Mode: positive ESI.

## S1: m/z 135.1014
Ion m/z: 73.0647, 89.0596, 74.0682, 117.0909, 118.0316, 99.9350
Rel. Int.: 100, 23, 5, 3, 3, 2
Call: Main product ions: 89.0596 C4H9O2+, 73.0647 C4H9O+. Ion formula C6H15O3+; adduct and structure open. Confidence 1.00. RT 2.5 min.

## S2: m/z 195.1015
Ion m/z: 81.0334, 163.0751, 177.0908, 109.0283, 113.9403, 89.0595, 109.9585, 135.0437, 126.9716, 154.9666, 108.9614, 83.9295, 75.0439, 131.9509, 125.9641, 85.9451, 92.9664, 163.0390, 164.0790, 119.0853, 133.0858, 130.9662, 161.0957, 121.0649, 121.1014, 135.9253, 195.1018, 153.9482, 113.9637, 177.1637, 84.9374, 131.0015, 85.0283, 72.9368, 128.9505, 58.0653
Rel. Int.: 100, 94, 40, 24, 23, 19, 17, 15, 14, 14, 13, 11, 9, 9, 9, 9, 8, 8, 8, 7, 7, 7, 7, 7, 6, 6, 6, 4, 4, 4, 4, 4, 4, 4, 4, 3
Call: Peaks explained: 163.0751 C10H11O2+, 81.0334 C5H5O+. C11H15O3+; most likely C11H14O3 as [M+H]+. No structure assigned. Confidence 0.92. RT 2.5 min.

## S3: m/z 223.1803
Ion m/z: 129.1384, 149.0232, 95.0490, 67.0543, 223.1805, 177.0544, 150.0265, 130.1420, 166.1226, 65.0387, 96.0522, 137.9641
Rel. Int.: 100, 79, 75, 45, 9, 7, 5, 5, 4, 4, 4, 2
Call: Peaks explained: 129.1384 C7H17N2+, 95.0490 C6H7O+, 67.0543 C5H7+. C13H23N2O+; most likely C13H22N2O as [M+H]+. No structure assigned. Confidence 0.99. RT 2.7 min.
Structure candidates for C13H22N2O [M+H]+, most likely first: Nigragillin, CC=CC=CC(=O)N1CC(C)N(C)CC1C 0.28; 1-(2,4,6-trimethylpiperazin-1-yl)hexa-2,4-dien-1-one, CC=CC=CC(=O)N1C(C)CN(C)CC1C 0.10; something else 0.62

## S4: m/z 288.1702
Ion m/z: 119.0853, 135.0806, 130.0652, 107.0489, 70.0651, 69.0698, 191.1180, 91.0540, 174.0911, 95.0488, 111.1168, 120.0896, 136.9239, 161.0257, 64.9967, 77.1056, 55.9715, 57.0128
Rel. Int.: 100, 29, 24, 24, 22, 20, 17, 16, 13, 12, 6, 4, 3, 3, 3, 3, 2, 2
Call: Assigned ions: 135.0806 C9H11O+, 119.0853 C9H11+. Ion formula probably C16H22N3O2+. Confidence 0.85. RT 2.8 min.

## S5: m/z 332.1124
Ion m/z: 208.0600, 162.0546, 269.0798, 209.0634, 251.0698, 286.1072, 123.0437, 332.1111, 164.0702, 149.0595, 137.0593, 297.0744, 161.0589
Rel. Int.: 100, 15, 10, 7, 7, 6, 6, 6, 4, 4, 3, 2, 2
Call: Assigned ions: 269.0798 C16H13O4+, 208.0600 C10H10NO4+, 162.0546 C9H8NO2+. C17H18NO6+; most likely C17H17NO6 as [M+H]+. No structure assigned. Class: Isoquinolines and derivatives. Confidence 1.00. RT 2.9 min.
Structure candidates for C17H17NO6 [M+H]+, most likely first: O=C(O)C1(Cc2ccc(O)c(O)c2)NCCc2cc(O)c(O)cc21 0.16; O=C(O)C1Cc2cc(O)c(O)cc2C(Cc2ccc(O)c(O)c2)N1 (in silico) 0.16; something else 0.68

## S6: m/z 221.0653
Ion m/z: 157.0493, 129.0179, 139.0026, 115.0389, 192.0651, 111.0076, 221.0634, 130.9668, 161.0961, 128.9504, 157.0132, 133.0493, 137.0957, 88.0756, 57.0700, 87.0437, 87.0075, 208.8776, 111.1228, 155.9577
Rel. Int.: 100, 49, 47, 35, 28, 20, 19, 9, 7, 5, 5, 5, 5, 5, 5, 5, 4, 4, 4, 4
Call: Peaks explained: 157.0493 C7H9O4+, 157.0132 C6H5O5+, 133.0493 C5H9O4+, 129.0179 C5H5O4+, 115.0389 C5H7O3+, 111.0076 C5H3O3+. C8H13O7+; most likely C8H12O7 as [M+H]+. No structure assigned. Confidence 0.95. RT 2.9 min.
Structure candidates for C8H12O7 [M+H]+, most likely first: 2-(2-ethoxy-2-oxoethyl)-2-hydroxybutanedioic acid, CCOC(=O)CC(O)(CC(=O)O)C(=O)O 0.11; something else 0.89

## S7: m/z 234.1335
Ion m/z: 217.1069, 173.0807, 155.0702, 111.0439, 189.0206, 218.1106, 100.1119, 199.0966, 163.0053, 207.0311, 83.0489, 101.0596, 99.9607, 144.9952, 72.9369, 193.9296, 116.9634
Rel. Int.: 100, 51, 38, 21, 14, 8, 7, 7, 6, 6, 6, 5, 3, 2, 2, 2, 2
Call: Main product ions: 217.1069 C10H17O5+, 173.0807 C8H13O4+. Ion formula C10H20NO5+; adduct and structure open. Confidence 1.00. RT 3.0 min.

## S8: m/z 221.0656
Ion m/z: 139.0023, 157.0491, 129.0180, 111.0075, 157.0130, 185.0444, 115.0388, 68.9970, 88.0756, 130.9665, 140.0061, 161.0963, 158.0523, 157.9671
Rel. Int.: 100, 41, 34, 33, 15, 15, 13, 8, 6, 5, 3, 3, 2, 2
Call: Assigned ions: 157.0491 C7H9O4+, 129.0180 C5H5O4+, 111.0075 C5H3O3+. C8H13O7+; most likely C8H12O7 as [M+H]+. No structure assigned. Confidence 0.97. RT 3.3 min.
Structure candidates for C8H12O7 [M+H]+, most likely first: 2-(2-ethoxy-2-oxoethyl)-2-hydroxybutanedioic acid, CCOC(=O)CC(O)(CC(=O)O)C(=O)O 0.40; Citronensauredimethylester, COC(=O)CC(O)(CC(=O)OC)C(=O)O 0.04; 3-ethoxycarbonyl-3-hydroxypentanedioic acid, CCOC(=O)C(O)(CC(=O)O)CC(=O)O 0.03; something else 0.53

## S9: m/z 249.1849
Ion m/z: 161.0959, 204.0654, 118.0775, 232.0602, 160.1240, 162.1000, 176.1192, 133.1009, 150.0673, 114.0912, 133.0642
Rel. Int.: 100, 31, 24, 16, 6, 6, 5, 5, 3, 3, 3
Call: Ion formula C16H25O2+; adduct and structure open. Class: Organooxygen compounds. May be an in-source fragment. Confidence 0.99. RT 3.3 min.

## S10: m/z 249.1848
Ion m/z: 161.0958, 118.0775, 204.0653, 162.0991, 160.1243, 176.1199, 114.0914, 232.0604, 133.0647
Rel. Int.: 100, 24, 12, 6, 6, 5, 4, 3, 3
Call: Ion formula C16H25O2+; adduct and structure open. May be an in-source fragment. Confidence 0.98. RT 3.7 min.

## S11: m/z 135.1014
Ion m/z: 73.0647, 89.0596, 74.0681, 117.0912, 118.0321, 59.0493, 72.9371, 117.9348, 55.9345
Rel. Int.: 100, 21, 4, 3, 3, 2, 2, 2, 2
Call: Main product ions: 89.0596 C4H9O2+, 73.0647 C4H9O+. Ion formula C6H15O3+; adduct and structure open. Confidence 1.00. RT 4.1 min.

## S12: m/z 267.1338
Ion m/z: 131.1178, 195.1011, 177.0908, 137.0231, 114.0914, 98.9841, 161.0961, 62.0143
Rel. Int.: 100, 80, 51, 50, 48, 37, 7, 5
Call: Fragments: 195.1011 C11H15O3+, 177.0908 C11H13O2+, 131.1178 C6H15N2O+. C13H19N2O4+; most likely C13H18N2O4 as [M+H]+. No structure assigned. Confidence 0.97. RT 4.6 min.
Structure candidates for C13H18N2O4 [M+H]+, most likely first: CC(=O)NCCCCNC(=O)c1cccc(O)c1O (in silico) 0.12; CC(=O)NCCCCNC(=O)c1ccc(O)cc1O (in silico) 0.03; something else 0.85

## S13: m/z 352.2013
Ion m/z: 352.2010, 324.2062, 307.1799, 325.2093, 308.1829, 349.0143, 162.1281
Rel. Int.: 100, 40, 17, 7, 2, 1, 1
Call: Main product ions: 324.2062 C20H26N3O+, 307.1799 C20H23N2O+. C21H26N3O2+; most likely C21H25N3O2 as [M+H]+. No structure assigned. Confidence 0.99. RT 5.7 min.
Structure candidates for C21H25N3O2 [M+H]+, most likely first: CC1(C)C2CC34CCCN3CC2(CC12C(=O)Nc1ccccc12)NC4=O 0.36; CC1(C)C2=Nc3ccccc3C2(O)CC23CN4CCCC4(CC21)C(=O)N3 0.07; CC1(C)c2[nH]c3ccccc3c2CC23CN4CC(O)CC4(CC21)C(=O)N3 (in silico) 0.03; something else 0.54

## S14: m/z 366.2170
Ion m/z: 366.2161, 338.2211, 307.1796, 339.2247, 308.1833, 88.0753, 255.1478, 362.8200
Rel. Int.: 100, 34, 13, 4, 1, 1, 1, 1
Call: Fragment formulas: 338.2211 C21H28N3O+, 307.1796 C20H23N2O+. C22H28N3O2+; most likely C22H27N3O2 as [M+H]+. No structure assigned. Confidence 0.91. RT 7.0 min.

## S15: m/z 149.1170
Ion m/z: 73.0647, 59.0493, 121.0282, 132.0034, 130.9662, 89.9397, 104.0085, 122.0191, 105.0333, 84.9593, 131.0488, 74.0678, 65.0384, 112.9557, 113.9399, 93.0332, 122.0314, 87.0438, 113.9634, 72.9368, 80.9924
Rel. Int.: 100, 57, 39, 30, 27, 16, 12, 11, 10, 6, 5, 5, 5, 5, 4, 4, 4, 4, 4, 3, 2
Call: Fragments: 73.0647 C4H9O+, 65.0384 C5H5+, 59.0493 C3H7O+. C7H17O3+; most likely C7H16O3 as [M+H]+. No structure assigned. Confidence 0.98. RT 7.5 min.

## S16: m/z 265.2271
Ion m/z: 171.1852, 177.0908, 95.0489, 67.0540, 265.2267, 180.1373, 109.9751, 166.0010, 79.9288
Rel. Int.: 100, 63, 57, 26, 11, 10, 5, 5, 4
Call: Fragment formulas: 180.1373 C11H18NO+, 171.1852 C10H23N2+, 95.0489 C6H7O+, 67.0540 C5H7+. C16H29N2O+; most likely C16H28N2O as [M+H]+. No structure assigned. Confidence 0.96. RT 7.5 min.
Structure candidates for C16H28N2O [M+H]+, most likely first: 1-[1-(furan-2-yl)ethyl]-2-propan-2-yl-5-propylpiperazine, CCCC1CN(C(C)c2ccco2)C(C(C)C)CN1 0.05; CCC1(C)CN(C(C)c2ccco2)C(C(C)C)CN1 0.05; something else 0.90

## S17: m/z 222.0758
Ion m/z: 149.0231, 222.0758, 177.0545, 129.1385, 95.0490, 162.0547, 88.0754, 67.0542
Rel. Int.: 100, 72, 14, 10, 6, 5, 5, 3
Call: Main product ions: 177.0545 C10H9O3+, 149.0231 C8H5O3+. Ion formula C11H12NO4+; adduct and structure open. Confidence 0.99. RT 7.5 min.

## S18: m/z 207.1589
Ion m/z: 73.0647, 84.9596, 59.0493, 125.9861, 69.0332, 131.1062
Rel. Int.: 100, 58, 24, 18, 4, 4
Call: C10H23O4+; most likely C10H22O4 as [M+H]+. No structure assigned. Confidence 0.96. RT 7.7 min.
Structure candidates for C10H22O4 [M+H]+, most likely first: COCC(C)OCC(C)OCC(C)O 0.35; 2-[2-(2-methoxypropoxy)propoxy]propan-1-ol, COC(C)COC(C)COC(C)CO 0.04; something else 0.61

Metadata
Organisms in the study include: Aspergillaceae sp., Meruliaceae sp.
Instrument: Q Exactive Plus
Run details: extract: ethanol swab extract; method: reverse phase LC-MS/MS, Q Exactive Plus; material: surface swab of wetted wood coupon (microbial growth)
Dataset: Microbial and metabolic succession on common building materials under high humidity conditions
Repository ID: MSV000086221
